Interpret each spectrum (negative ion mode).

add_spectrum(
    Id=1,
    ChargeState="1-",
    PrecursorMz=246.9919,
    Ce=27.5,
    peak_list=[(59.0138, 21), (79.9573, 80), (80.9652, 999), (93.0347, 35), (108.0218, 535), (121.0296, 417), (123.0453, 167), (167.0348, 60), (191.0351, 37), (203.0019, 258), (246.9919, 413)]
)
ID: Likely formula C8H8O7S ([M-H]-, ion C8H7O7S-). Estimated probability 0.98.
Peak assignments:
- 80.9652 HO3S-
- 108.0218 C6H4O2-•
- 121.0296 C7H5O2-
- 123.0453 C7H7O2-
- 167.0348 C8H7O4-
- 203.0019 C7H7O5S-
- 246.9919 C8H7O7S- precursor
Structure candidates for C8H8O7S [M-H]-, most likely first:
- O=C(O)COc1ccc(OS(=O)(=O)O)cc1 (in silico) (7%)
- O=C(O)Cc1cc(OS(=O)(=O)O)ccc1O (in silico) (3%)
- other (90%)

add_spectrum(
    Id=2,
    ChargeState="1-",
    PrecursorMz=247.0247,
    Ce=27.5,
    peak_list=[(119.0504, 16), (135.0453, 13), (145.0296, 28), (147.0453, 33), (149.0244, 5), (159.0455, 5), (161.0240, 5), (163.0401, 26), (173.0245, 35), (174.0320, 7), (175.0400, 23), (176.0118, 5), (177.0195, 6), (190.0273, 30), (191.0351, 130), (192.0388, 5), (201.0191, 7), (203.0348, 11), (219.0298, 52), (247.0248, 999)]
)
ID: Composition C12H7O6-; not identified further. Estimated probability 1.00.
Peak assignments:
- 145.0296 C9H5O2-
- 147.0453 C9H7O2-
- 163.0401 C9H7O3-
- 175.0400 C10H7O3-
- 177.0195 C9H5O4-
- 190.0273 C10H6O4-•
- 191.0351 C10H7O4-
- 203.0348 C11H7O4-
- 219.0298 C11H7O5-
- 247.0248 C12H7O6- precursor

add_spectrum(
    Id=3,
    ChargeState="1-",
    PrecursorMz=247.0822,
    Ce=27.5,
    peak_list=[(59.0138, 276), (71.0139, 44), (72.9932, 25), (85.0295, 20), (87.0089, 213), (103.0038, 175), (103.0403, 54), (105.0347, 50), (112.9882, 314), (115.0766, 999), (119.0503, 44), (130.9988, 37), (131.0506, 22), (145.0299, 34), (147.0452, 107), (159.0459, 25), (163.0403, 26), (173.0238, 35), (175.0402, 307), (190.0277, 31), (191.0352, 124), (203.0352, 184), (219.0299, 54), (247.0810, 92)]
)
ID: Likely formula C10H16O7 ([M-H]-, ion C10H15O7-). Estimated probability 0.95.
Peak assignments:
- 59.0138 C2H3O2-
- 71.0139 C3H3O2-
- 87.0089 C3H3O3-
- 103.0038 C3H3O4-
- 103.0403 C4H7O3-
- 105.0347 C7H5O-
- 112.9882 C4HO4-
- 115.0766 C6H11O2-
- 119.0503 C8H7O-
- 147.0452 C9H7O2-
- 175.0402 C10H7O3-
- 247.0810 C10H15O7- precursor

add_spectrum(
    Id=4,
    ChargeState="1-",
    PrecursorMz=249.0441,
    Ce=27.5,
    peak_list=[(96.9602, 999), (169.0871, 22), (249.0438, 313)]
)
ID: Likely formula C9H14O6S ([M-H]-, ion C9H13O6S-). Estimated probability 0.92.
Peak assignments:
- 96.9602 HO4S-
- 249.0438 C9H13O6S- precursor
Structure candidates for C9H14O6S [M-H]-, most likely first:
- COC(=O)C1OS(=O)(=O)OC12CCCCC2 (10%)
- other (90%)

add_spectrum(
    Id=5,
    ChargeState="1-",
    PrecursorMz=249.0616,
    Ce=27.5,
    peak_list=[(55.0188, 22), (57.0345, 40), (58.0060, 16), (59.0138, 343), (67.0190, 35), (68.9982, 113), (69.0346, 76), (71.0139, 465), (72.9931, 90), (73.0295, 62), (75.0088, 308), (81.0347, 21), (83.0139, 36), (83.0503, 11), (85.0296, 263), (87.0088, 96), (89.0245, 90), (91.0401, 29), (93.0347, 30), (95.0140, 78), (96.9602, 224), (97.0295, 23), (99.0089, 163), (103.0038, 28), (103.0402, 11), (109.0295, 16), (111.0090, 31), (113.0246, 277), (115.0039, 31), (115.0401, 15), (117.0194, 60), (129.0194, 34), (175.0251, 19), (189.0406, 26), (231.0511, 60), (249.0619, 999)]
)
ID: Likely formula C9H14O8 ([M-H]-, ion C9H13O8-). Estimated probability 0.97.
Peak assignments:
- 55.0188 C3H3O-
- 57.0345 C3H5O-
- 59.0138 C2H3O2-
- 67.0190 C4H3O-
- 68.9982 C3HO2-
- 69.0346 C4H5O-
- 71.0139 C3H3O2-
- 72.9931 C2HO3-
- 73.0295 C3H5O2-
- 75.0088 C2H3O3-
- 81.0347 C5H5O-
- 83.0139 C4H3O2-
- 85.0296 C4H5O2-
- 87.0088 C3H3O3-
- 89.0245 C3H5O3-
- 91.0401 C3H7O3-
- 93.0347 C6H5O-
- 95.0140 C5H3O2-
- 97.0295 C5H5O2-
- 99.0089 C4H3O3-
- 103.0038 C3H3O4-
- 111.0090 C5H3O3-
- 113.0246 C5H5O3-
- 115.0039 C4H3O4-
- 117.0194 C4H5O4-
- 129.0194 C5H5O4-
- 175.0251 C6H7O6-
- 189.0406 C7H9O6-
- 231.0511 C9H11O7-
- 249.0619 C9H13O8- precursor

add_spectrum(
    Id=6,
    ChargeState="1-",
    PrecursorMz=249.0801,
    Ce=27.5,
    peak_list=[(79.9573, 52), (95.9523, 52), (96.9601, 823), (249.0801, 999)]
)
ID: Likely formula C10H18O5S ([M-H]-, ion C10H17O5S-). Estimated probability 0.95.
Peak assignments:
- 96.9601 HO4S-
- 249.0801 C10H17O5S- precursor
Structure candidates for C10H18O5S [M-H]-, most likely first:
- CC1=CCC(CC(O)OS(=O)(=O)O)C1(C)C (8%)
- (1-hydroxy-4-prop-2-enylhept-6-en-3-yl) hydrogen sulfate, C=CCC(CC=C)C(CCO)OS(=O)(=O)O (6%)
- other (86%)

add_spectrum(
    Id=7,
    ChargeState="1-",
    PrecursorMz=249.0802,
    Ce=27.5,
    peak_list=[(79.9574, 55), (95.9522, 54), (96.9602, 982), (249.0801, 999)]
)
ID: Likely formula C10H18O5S ([M-H]-, ion C10H17O5S-). Estimated probability 0.95.
Peak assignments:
- 96.9602 HO4S-
- 249.0801 C10H17O5S- precursor
Structure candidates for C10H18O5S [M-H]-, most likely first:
- CC1=CCC(CC(O)OS(=O)(=O)O)C1(C)C (8%)
- (1-hydroxy-4-prop-2-enylhept-6-en-3-yl) hydrogen sulfate, C=CCC(CC=C)C(CCO)OS(=O)(=O)O (6%)
- other (86%)

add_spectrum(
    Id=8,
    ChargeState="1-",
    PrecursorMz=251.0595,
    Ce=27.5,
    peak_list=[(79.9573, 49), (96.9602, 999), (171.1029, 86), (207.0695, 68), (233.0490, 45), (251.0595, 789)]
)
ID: Likely formula C9H16O6S ([M-H]-, ion C9H15O6S-). Estimated probability 1.00.
Peak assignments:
- 96.9602 HO4S-
- 171.1029 C9H15O3-
- 207.0695 C8H15O4S-
- 233.0490 C9H13O5S-
- 251.0595 C9H15O6S- precursor

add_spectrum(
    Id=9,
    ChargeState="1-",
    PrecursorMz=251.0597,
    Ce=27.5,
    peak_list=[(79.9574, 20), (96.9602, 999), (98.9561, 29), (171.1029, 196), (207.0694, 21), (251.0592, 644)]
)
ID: Likely formula C9H16O6S ([M-H]-, ion C9H15O6S-). Estimated probability 1.00.
Peak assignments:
- 96.9602 HO4S-
- 171.1029 C9H15O3-
- 251.0592 C9H15O6S- precursor

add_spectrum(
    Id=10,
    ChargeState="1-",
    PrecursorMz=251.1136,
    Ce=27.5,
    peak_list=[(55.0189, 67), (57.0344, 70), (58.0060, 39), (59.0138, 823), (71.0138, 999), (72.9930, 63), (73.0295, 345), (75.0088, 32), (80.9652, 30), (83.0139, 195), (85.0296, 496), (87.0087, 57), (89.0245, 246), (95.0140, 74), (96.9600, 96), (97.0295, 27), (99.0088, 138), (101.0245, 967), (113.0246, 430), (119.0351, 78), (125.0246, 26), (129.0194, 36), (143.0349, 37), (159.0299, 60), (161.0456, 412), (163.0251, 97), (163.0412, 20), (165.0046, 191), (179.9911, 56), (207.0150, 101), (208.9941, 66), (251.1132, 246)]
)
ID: Composition C10H19O7-; not identified further. Estimated probability 1.00.
Peak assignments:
- 55.0189 C3H3O-
- 57.0344 C3H5O-
- 59.0138 C2H3O2-
- 71.0138 C3H3O2-
- 72.9930 C2HO3-
- 73.0295 C3H5O2-
- 83.0139 C4H3O2-
- 85.0296 C4H5O2-
- 87.0087 C3H3O3-
- 89.0245 C3H5O3-
- 95.0140 C5H3O2-
- 99.0088 C4H3O3-
- 101.0245 C4H5O3-
- 113.0246 C5H5O3-
- 119.0351 C4H7O4-
- 161.0456 C6H9O5-
- 163.0251 C5H7O6-
- 165.0046 C4H5O7-
- 251.1132 C10H19O7- precursor

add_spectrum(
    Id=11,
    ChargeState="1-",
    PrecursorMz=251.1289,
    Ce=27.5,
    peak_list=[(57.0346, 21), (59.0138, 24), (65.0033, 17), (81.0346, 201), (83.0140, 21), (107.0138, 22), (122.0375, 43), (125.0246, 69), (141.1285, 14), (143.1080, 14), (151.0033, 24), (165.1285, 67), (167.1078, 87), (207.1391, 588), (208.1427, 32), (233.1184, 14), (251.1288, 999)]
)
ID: Composition C14H19O4-; not identified further. Class: Organooxygen compounds. Estimated probability 1.00.
Peak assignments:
- 59.0138 C2H3O2-
- 81.0346 C5H5O-
- 125.0246 C6H5O3-
- 165.1285 C11H17O-
- 167.1078 C10H15O2-
- 207.1391 C13H19O2-
- 251.1288 C14H19O4- precursor

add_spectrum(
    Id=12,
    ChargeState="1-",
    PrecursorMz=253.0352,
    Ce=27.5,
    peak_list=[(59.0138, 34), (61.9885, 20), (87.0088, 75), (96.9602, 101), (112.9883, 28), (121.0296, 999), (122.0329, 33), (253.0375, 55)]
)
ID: Likely formula C11H10O7 ([M-H]-, ion C11H9O7-). Class: Benzene and substituted derivatives. Estimated probability 0.99.
Peak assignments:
- 87.0088 C3H3O3-
- 121.0296 C7H5O2-
- 253.0375 C11H9O7- precursor
Structure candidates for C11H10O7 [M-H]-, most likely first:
- Benzoyl meso-tartaric acid, O=C(OC(C(=O)O)C(O)C(=O)O)c1ccccc1 (40%)
- 4-benzoyloxy-2,3-dihydroxy-4-oxobutanoic acid, O=C(OC(=O)C(O)C(O)C(=O)O)c1ccccc1 (4%)
- other (56%)

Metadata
Study organism: Syzygium hancei
Instrument: Q Exactive
Data set: Reference metabolome of Syzygium hancei, several tissues, redundant spectra removed
